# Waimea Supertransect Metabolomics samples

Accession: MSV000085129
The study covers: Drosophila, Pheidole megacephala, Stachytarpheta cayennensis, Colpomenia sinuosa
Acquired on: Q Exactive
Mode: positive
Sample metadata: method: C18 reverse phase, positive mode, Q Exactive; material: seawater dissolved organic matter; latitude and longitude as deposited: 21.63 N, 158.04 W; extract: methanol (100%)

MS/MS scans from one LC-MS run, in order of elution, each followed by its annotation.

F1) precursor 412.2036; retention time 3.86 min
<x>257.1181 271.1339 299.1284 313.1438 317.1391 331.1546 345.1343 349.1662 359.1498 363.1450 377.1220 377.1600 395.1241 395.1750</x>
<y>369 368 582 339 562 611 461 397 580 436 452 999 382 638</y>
Not annotated.

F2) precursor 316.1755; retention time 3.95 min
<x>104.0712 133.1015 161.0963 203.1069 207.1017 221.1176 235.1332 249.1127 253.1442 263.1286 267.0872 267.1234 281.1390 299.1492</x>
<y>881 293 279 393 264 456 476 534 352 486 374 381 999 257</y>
Composition C15H26NO6+; not identified further. Confidence 1.00.

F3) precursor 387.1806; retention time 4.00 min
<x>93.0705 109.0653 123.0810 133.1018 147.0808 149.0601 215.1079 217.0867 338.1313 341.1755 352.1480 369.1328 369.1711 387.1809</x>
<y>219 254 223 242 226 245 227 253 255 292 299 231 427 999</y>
Composition C22H27O6+; not identified further. Confidence 0.98.
Chance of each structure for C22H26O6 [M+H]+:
- 0.06 C=CC12OC1(C(C)C)C(O)C1OC13C1(C)CCC4=C(COC4=O)C1CC1OC123
- 0.05 CC1=CC(=O)C2CC(=O)C3C(C)(C(O)C(=O)C4(C)CC(=O)C(O)=CC34C)C2C1
- 0.05 C=C(C)C1CCC2=CC(OC2=O)C2(C)CC2C(=O)C=C(C)C(=O)C1OC(C)=O
- 0.04 C=CC1(O)C2(C(C)C)OC2C2OC23C2(C)CCC4=C(COC4=O)C2CC2OC213
- 0.80 something else

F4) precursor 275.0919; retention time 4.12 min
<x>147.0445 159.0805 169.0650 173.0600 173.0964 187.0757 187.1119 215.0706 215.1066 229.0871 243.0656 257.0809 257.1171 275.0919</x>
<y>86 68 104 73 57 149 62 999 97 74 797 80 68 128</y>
Composition C15H15O5+; not identified further. Confidence 1.00.

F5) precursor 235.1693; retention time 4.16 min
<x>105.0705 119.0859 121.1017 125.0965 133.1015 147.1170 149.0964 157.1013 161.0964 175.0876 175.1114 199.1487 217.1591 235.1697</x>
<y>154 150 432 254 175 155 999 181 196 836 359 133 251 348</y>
Composition C15H23O2+; not identified further. Confidence 1.00.

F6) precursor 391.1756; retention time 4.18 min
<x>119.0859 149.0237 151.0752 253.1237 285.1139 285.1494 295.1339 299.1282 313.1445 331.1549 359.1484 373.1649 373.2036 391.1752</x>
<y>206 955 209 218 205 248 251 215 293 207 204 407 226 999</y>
Composition C21H27O7+; not identified further. Confidence 1.00.

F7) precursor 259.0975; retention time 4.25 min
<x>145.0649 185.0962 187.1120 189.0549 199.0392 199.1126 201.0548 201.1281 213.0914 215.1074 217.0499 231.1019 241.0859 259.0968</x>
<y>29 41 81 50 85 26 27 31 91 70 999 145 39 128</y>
Composition C15H15O4+; not identified further. Confidence 1.00.

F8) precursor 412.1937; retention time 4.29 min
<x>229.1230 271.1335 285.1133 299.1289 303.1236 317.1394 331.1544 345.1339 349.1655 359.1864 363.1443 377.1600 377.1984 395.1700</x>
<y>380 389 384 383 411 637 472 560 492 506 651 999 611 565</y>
No confident match or formula.

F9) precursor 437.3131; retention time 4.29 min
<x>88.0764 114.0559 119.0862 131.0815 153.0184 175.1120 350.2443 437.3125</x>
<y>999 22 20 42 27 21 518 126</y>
C23H41N4O4+; most likely C23H40N4O4 as [M+H]+. No structure assigned. Class: Oxazinanes. Confidence 0.95.
Chance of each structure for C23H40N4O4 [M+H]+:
- 0.22 O=C(NC1CCC(CC2CCC(NC(=O)N3CCOCC3)CC2)CC1)N1CCOCC1 (in silico)
- 0.78 something else

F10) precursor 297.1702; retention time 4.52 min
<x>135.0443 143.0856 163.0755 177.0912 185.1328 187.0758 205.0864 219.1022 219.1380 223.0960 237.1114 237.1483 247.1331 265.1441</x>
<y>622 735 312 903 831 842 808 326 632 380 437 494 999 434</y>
Composition C16H25O5+; not identified further. Confidence 1.00.

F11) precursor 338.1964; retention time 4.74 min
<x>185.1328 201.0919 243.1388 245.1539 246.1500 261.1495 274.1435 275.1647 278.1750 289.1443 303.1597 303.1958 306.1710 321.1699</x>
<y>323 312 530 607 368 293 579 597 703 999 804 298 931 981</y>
Composition C18H28NO5+; not identified further. Confidence 0.99.

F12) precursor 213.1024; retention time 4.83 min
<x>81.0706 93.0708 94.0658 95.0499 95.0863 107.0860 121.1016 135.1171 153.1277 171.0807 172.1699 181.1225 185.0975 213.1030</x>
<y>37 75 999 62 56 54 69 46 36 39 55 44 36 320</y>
Best structure, with high confidence: 1,3-Diphenylurea, O=C(Nc1ccccc1)Nc1ccccc1 (C13H12N2O, [M+H]+). Class: Benzene and substituted derivatives. Confidence 0.95.
Chance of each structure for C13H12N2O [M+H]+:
- 0.95 1,3-Diphenylurea, O=C(Nc1ccccc1)Nc1ccccc1
- 0.05 something else

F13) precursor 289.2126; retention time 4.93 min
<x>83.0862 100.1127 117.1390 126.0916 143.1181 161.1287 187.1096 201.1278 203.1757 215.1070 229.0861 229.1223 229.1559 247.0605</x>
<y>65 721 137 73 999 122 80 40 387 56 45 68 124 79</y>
C14H29N2O4+; most likely C14H28N2O4 as [M+H]+. No structure assigned. Confidence 0.96.
Chance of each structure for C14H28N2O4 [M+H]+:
- 0.18 CC(C)OC(=O)NCCCCCCNC(=O)OC(C)C
- 0.82 something else

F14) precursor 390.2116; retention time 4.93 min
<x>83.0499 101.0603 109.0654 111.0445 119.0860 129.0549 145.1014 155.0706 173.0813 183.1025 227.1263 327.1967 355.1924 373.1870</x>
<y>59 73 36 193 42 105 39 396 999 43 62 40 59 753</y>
C18H32NO8+; most likely C18H28O8 as [M+NH4]+. No structure assigned. Class: Carboxylic acids and derivatives. Confidence 0.96.
Chance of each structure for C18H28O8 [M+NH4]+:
- 0.11 O=C1CCCCC(=O)OCCOC(=O)CCCCC(=O)OCCCCO1 (in silico)
- 0.89 something else

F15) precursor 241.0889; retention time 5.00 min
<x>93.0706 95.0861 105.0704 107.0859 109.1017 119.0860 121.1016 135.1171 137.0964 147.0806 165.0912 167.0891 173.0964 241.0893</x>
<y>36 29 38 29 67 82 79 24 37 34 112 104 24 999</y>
The ion is best explained as C12H17O3S+.

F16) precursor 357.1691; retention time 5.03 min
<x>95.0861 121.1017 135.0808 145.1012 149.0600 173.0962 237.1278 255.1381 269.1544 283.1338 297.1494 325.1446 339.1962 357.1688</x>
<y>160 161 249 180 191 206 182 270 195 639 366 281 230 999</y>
Composition C21H25O5+; not identified further. Possibly formed in the source. Confidence 0.90.

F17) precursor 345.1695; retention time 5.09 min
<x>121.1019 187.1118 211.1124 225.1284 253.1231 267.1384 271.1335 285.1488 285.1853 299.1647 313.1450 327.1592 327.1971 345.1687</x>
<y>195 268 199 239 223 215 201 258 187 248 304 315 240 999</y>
Unassigned.

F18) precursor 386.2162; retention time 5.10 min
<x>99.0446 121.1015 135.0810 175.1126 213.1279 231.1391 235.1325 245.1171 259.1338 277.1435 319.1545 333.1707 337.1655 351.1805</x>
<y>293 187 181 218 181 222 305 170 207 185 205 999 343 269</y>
C19H32NO7+; most likely C19H28O7 as [M+NH4]+. No structure assigned. Confidence 0.98.

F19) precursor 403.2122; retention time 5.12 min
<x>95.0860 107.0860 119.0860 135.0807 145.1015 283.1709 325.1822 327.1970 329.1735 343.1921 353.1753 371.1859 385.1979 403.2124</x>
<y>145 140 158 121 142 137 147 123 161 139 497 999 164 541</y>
Composition C23H31O6+; not identified further. Confidence 1.00.

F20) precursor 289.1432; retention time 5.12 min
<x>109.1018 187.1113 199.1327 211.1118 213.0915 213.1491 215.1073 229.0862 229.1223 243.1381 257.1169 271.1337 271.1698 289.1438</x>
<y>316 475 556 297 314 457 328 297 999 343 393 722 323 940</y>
Composition C17H21O4+; not identified further. Confidence 0.97.

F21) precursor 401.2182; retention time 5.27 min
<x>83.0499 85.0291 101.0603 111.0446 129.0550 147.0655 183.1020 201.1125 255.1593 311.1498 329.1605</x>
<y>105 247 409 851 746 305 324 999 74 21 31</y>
Composition C20H33O8+; not identified further. Class: Carboxylic acids and derivatives. Confidence 1.00.

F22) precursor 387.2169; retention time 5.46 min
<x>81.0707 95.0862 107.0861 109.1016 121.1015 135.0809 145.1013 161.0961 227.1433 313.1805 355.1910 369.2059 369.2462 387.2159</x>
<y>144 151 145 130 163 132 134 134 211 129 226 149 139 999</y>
Composition C23H31O5+; not identified further. Confidence 1.00.

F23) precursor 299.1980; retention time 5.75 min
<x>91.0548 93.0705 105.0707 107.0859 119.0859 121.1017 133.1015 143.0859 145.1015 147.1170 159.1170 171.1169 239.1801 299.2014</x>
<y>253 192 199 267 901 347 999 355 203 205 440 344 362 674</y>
Ion formula probably C18H28NaO2+. Confidence 0.62.

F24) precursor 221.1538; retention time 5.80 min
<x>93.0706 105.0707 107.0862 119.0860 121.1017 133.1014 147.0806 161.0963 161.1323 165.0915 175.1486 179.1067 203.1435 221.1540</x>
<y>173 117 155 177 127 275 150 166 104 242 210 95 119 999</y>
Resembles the [M+H-2H2O]+ spectrum of 5-hydroxyculmorin (CC1(C)C(O)CCC2(C)C3C(O)CC2(C)C(O)C31, m/z 219.1743); the precursor differs by +O -CH2. 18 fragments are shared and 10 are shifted. Ion formula C14H21O2+. The formula is firmer than the structure.

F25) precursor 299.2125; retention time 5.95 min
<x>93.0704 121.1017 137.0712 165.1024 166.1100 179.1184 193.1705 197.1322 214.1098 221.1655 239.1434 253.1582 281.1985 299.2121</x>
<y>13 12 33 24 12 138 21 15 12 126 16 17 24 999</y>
C19H27N2O+; most likely C19H26N2O as [M+H]+. No structure assigned. Class: Diazines. Confidence 0.96.

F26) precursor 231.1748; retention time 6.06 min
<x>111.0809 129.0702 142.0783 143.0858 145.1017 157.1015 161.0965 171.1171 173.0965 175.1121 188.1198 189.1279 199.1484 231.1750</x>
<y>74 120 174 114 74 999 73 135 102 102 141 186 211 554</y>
Composition C16H23O+; not identified further. Confidence 1.00.

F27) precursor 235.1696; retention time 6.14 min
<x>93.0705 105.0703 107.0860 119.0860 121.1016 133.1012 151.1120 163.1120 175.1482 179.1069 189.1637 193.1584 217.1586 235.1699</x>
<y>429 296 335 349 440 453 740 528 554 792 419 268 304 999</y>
Composition C15H23O2+; not identified further. Confidence 1.00.

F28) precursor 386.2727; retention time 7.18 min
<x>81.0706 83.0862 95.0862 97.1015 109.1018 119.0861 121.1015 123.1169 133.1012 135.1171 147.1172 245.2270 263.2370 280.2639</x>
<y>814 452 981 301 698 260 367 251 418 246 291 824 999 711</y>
Ion C21H40NO3S+; neutral C21H39NO3S, RDBE 3; structure open.

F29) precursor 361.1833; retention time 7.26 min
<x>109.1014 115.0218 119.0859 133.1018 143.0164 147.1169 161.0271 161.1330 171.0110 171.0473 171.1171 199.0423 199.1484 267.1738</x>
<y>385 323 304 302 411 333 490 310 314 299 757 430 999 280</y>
Ion formula probably C21H29O3S+. Confidence 0.65.
